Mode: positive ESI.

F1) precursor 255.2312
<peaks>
(107.085 m/z, 3516) "C8H11+"
(121.100 m/z, 2839) "C9H13+"
(125.096 m/z, 2258) "C8H13O+"
(135.116 m/z, 3599) "C10H15+"
(139.112 m/z, 2996) "C9H15O+"
(149.132 m/z, 6738)
(153.127 m/z, 2983) "C10H17O+"
(163.149 m/z, 3467)
(167.142 m/z, 3877) "C11H19O+"
(177.163 m/z, 2065) "C13H21+"
(181.159 m/z, 2561) "C12H21O+"
(219.209 m/z, 10000) "C16H27+"
(220.213 m/z, 2947)
(237.221 m/z, 5581) "C16H29O+"
</peaks>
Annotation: Composition C16H31O2+; not identified further. Eluted at 7.4 min.

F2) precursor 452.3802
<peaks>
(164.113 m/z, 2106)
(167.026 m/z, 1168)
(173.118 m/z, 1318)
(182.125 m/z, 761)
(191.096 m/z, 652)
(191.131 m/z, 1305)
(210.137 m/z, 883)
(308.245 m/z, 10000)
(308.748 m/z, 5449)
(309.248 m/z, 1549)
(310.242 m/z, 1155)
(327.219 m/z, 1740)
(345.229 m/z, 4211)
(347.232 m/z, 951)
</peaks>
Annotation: Unknown. Eluted at 6.9 min.

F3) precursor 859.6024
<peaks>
(268.224 m/z, 646)
(315.153 m/z, 1378)
(316.138 m/z, 489)
(332.178 m/z, 646)
(419.322 m/z, 454)
(441.218 m/z, 837)
(441.296 m/z, 10000) "C26H42NaO4+"
(442.299 m/z, 3420)
(443.316 m/z, 855) "C28H43O4+"
(798.519 m/z, 593)
(857.487 m/z, 873)
(859.592 m/z, 576)
</peaks>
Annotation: Composition C52H84NaO8+; not identified further. Likely class: Benzene and substituted derivatives. Eluted at 9.9 min.

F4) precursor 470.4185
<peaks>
(106.087 m/z, 360)
(226.215 m/z, 409) "C14H28NO+"
(227.200 m/z, 836) "C14H27O2+"
(270.241 m/z, 10000) "C16H32NO2+"
(271.245 m/z, 2240)
(272.249 m/z, 297)
(288.251 m/z, 1043) "C16H34NO3+"
(452.408 m/z, 215)
(470.417 m/z, 772) "precursor"
</peaks>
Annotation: Likely formula C28H55NO4 ([M+H]+, ion C28H56NO4+). Likely class: Fatty Acyls. Eluted at 9.8 min.
Ranked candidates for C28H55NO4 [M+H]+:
  0.43 2-[dodecanoyl(2-hydroxyethyl)amino]ethyl dodecanoate, CCCCCCCCCCCC(=O)OCCN(CCO)C(=O)CCCCCCCCCCC
  0.08 2-(2-dodecanoyloxyethylamino)ethyl dodecanoate, CCCCCCCCCCCC(=O)OCCNCCOC(=O)CCCCCCCCCCC
  0.49 something else

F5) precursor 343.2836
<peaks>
(95.088 m/z, 773)
(135.116 m/z, 1165) "C10H15+"
(149.132 m/z, 1499) "C11H17+"
(151.145 m/z, 750)
(167.141 m/z, 842)
(185.151 m/z, 876)
(199.169 m/z, 980) "C12H23O2+"
(213.184 m/z, 853) "C13H25O2+"
(247.239 m/z, 1823)
(265.250 m/z, 7554) "C18H33O+"
(266.254 m/z, 2076)
(282.278 m/z, 957)
(283.261 m/z, 10000) "C18H35O2+"
(284.264 m/z, 3645)
</peaks>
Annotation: Composition C20H39O4+; not identified further. Eluted at 7.7 min.
Ranked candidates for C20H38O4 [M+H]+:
  0.15 3-Acetoxystearic acid, CCCCCCCCCCCCCCCC(CC(=O)O)OC(C)=O
  0.06 12-acetyloxyoctadecanoic acid, CCCCCCC(CCCCCCCCCCC(=O)O)OC(C)=O
  0.04 3-acetyloxy-16-methylheptadecanoic acid, CC(=O)OC(CCCCCCCCCCCCC(C)C)CC(=O)O
  0.75 something else

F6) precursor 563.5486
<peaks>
(100.078 m/z, 548)
(105.085 m/z, 615)
(111.075 m/z, 548)
(114.091 m/z, 1096) "C6H12NO+"
(125.095 m/z, 581) "C8H13O+"
(156.141 m/z, 598)
(177.167 m/z, 847)
(191.173 m/z, 964)
(247.240 m/z, 1279)
(248.240 m/z, 864)
(265.250 m/z, 997)
(281.098 m/z, 681)
(282.277 m/z, 10000) "C18H36NO+"
(283.277 m/z, 2275)
</peaks>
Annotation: Composition C36H71N2O2+; not identified further. Likely class: Fatty Acyls. Eluted at 7.6 min.

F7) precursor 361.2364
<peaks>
(105.071 m/z, 1805)
(107.085 m/z, 1366) "C8H11+"
(119.087 m/z, 1708)
(133.101 m/z, 2024) "C10H13+"
(137.131 m/z, 2183)
(145.101 m/z, 1281) "C11H13+"
(149.132 m/z, 1281) "C11H17+"
(157.100 m/z, 1573) "C12H13+"
(161.133 m/z, 1281) "C12H17+"
(199.150 m/z, 2183)
(255.208 m/z, 1902)
(283.205 m/z, 1476) "C20H27O+"
(301.214 m/z, 10000) "C20H29O2+"
(328.260 m/z, 2305)
</peaks>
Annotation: Composition C22H33O4+; not identified further. Eluted at 6.7 min.

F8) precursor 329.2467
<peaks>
(119.085 m/z, 1015) "C9H11+"
(121.101 m/z, 1031) "C9H13+"
(133.102 m/z, 1572) "C10H13+"
(145.101 m/z, 1908) "C11H13+"
(161.133 m/z, 1093) "C12H17+"
(169.100 m/z, 993) "C13H13+"
(175.147 m/z, 1065) "C13H19+"
(187.115 m/z, 1193)
(205.120 m/z, 1031)
(207.135 m/z, 1155)
(247.167 m/z, 981) "C16H23O2+"
(293.223 m/z, 1010)
(311.233 m/z, 1885)
(329.246 m/z, 10000) "precursor"
</peaks>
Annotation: Composition C22H33O2+; not identified further. Eluted at 7.6 min.

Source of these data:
Source: Alcyonacea (coral)
Instrument: maXis 4G
Preparation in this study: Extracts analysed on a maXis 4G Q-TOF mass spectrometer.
Run details: material: coral extract; method: maXis 4G, LC-MS/MS
Title: SIO coral
